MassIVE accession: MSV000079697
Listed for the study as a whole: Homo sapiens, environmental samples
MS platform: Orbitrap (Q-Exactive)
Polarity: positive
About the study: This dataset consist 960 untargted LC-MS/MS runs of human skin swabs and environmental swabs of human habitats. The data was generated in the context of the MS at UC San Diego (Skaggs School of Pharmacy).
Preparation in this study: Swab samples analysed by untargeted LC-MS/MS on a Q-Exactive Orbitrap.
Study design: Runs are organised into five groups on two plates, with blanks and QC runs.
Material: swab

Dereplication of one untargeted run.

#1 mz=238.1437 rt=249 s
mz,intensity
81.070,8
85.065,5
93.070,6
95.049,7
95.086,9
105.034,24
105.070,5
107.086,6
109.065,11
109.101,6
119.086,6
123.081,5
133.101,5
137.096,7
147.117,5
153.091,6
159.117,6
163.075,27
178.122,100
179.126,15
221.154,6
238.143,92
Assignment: Ion formula C13H20NO3+; adduct and structure open.

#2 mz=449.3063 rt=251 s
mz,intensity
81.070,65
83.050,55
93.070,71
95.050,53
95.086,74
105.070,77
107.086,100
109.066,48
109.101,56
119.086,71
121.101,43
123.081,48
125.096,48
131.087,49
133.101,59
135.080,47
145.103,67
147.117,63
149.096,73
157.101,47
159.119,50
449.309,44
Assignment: Level 4: C30H41O3+.

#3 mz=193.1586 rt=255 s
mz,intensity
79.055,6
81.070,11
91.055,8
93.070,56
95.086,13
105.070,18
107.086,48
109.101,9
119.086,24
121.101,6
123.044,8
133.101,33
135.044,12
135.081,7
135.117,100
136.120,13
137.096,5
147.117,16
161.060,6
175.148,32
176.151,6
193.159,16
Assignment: Ion formula C13H21O+; adduct and structure open.

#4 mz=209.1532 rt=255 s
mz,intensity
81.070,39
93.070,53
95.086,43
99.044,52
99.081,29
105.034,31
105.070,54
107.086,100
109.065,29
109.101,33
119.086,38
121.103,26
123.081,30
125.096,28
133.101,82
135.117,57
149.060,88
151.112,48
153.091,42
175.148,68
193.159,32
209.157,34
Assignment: Ion formula C13H21O2+; adduct and structure open.

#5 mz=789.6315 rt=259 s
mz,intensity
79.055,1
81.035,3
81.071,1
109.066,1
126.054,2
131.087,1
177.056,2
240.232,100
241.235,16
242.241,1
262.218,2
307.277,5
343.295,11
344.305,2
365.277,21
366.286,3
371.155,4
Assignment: Unassigned.
